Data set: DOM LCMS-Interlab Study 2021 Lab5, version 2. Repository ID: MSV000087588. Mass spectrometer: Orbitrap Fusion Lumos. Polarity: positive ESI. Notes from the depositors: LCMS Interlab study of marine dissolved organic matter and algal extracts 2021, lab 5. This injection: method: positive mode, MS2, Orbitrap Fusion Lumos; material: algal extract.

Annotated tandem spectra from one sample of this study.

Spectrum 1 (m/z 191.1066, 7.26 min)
79.054; 21 C6H7+
91.054; 28 C7H7+
93.070; 33 C7H9+ (C5H6O2 lost)
105.070; 31 C8H9+ (C4H6O2 lost)
105.963; 39
107.085; 30 C8H11+ (C4H4O2 lost)
117.070; 25 C9H9+ (C3H6O2 lost)
119.085; 22 C9H11+ (C3H4O2 lost)
121.101; 29 C9H13+ (C3H2O2 lost)
131.085; 51 C10H11+ (C2H4O2 lost)
133.101; 21 C10H13+ (C2H2O2 lost)
135.080; 26 C9H11O+ (C3H4O lost)
145.101; 57 C11H13+ (CH2O2 lost)
149.096; 20 C10H13O+ (C2H2O lost)
163.112; 50 C11H15O+ (CO lost)
173.096; 31 C12H13O+ (H2O lost)
173.133; 19
191.107; 100 precursor
Call: Ion formula C12H15O2+; adduct and structure open.

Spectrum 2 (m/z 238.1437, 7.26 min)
81.070; 15 C6H9+
95.085; 12 C7H11+
96.044; 29 C5H6NO+
108.044; 26 C6H6NO+
109.101; 22 C8H13+
110.024; 21 C5H4NO2+
150.091; 12 C9H12NO+ (C4H8O2 lost)
160.112; 19 C11H14N+ (C2H6O3 lost)
164.107; 12 C10H14NO+ (C3H6O2 lost)
178.086; 12 C10H12NO2+ (C3H8O lost)
178.122; 54 C11H16NO+ (C2H4O2 lost)
188.107; 75 C12H14NO+ (CH6O2 lost)
192.138; 33 C12H18NO+ (CH2O2 lost)
196.133; 15 C11H18NO2+ (C2H2O lost)
206.117; 72 C12H16NO2+ (CH4O lost)
210.149; 17 C12H20NO2+ (CO lost)
220.133; 20 C13H18NO2+ (H2O lost)
238.144; 100 precursor
Call: Ion formula C13H20NO3+; adduct and structure open.

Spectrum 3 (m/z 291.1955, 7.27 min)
81.069; 15 C6H9+
93.069; 15 C7H9+
95.085; 12 C7H11+
107.085; 14 C8H11+
109.064; 21 C7H9O+
119.085; 16 C9H11+
121.101; 10 C9H13+
123.080; 12 C8H11O+
125.096; 14
131.085; 12 C10H11+
135.080; 12 C9H11O+
145.101; 16 C11H13+
147.080; 10 C10H11O+
149.096; 18 C10H13O+
161.096; 12 C11H13O+
205.122; 19
273.184; 34 C18H25O2+ (H2O lost)
291.195; 100 precursor
Call: Level 3: related to the [M+H]+ ion of 8-[3-oxo-2-[(E)-pent-2-enyl]cyclopenten-1-yl]octanoic acid, CCC=CCC1=C(CCCCCCCC(=O)O)CCC1=O, with -H2 (-2.0157 Da). (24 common, 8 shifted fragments) Formula C18H26O3, [M+H]+. The formula is firmer than the structure.

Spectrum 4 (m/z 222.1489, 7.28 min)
55.054; 5 C4H7+
58.065; 10 C3H8N+
91.054; 7 C7H7+
96.081; 5 C6H10N+
110.060; 5 C6H8NO+
119.049; 12 C8H7O+
124.076; 83 C7H10NO+ (C6H10O lost)
135.044; 7 C8H7O2+ (C5H13N lost)
138.091; 18 C8H12NO+ (C5H8O lost)
150.091; 14 C9H12NO+ (C4H8O lost)
163.039; 5
163.112; 5 C11H15O+ (C2H5NO lost)
177.127; 5 C12H17O+ (CH3NO lost)
178.122; 8 C11H16NO+ (C2H4O lost)
194.154; 75 C12H20NO+ (CO lost)
204.102; 5
204.138; 5 C13H18NO+ (H2O lost)
222.149; 100 precursor
Call: Ion formula C13H20NO2+; adduct and structure open.

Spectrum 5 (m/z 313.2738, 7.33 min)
67.054; 9 C5H7+
69.070; 8 C5H9+
71.085; 39 C5H11+
81.070; 14 C6H9+
83.085; 12 C6H11+
85.101; 20 C6H13+
93.070; 5 C7H9+
95.049; 4 C6H7O+
95.085; 23 C7H11+
97.101; 8 C7H13+
107.085; 7 C8H11+
109.101; 11 C8H13+
121.101; 4 C9H13+
123.116; 7 C9H15+
125.096; 5 C8H13O+
257.247; 8 C16H33O2+ (C3H4O lost)
286.144; 13
313.273; 100 precursor
Call: Ion formula C19H37O3+; adduct and structure open.

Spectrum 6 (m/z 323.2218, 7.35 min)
81.070; 100 C6H9+
83.049; 52 C5H7O+
93.070; 47 C7H9+
95.049; 44 C6H7O+
95.085; 58 C7H11+
99.080; 55 C6H11O+
107.085; 64 C8H11+
109.065; 73 C7H9O+
109.101; 61 C8H13+
119.085; 46 C9H11+
121.101; 54 C9H13+
123.080; 54 C8H11O+
133.101; 69 C10H13+
147.117; 43 C11H15+
273.185; 44 C18H25O2+ (CH6O2 lost)
287.164; 70
305.174; 59
323.221; 82 precursor
Call: Ion formula C19H31O4+; adduct and structure open.

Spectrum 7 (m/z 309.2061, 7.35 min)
81.070; 83 C6H9+
93.070; 34 C7H9+
95.085; 48 C7H11+
99.044; 50 C5H7O2+
107.085; 35 C8H11+
109.065; 78 C7H9O+
109.101; 33 C8H13+
119.085; 37 C9H11+
121.101; 38 C9H13+
123.080; 34 C8H11O+
127.111; 35
133.101; 33 C10H13+
137.096; 30 C9H13O+
205.122; 100 C13H17O2+
223.133; 68 C13H19O3+ (C5H10O lost)
273.185; 38
291.195; 75 C18H27O3+ (H2O lost)
309.205; 46 precursor
Call: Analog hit: FA 18:3;O2 | [M+H-H2O]+ | delta +15.9949 | +O. (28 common, 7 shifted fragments) Ion formula C18H29O4+. Treat the relationship as a lead only.

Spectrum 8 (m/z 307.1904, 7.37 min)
81.070; 36 C6H9+
93.070; 31 C7H9+
95.049; 38 C6H7O+
95.085; 40 C7H11+
105.070; 26 C8H9+
107.085; 33 C8H11+
109.101; 51 C8H13+
119.085; 28 C9H11+
137.096; 30 C9H13O+
145.101; 27 C11H13+
151.111; 29 C10H15O+
163.112; 32 C11H15O+
165.886; 26
255.881; 75
271.169; 33 C18H23O2+ (2 H2O lost)
275.200; 29
289.180; 80 C18H25O3+ (H2O lost)
307.189; 100 precursor
Call: Ion formula C18H27O4+; adduct and structure open.
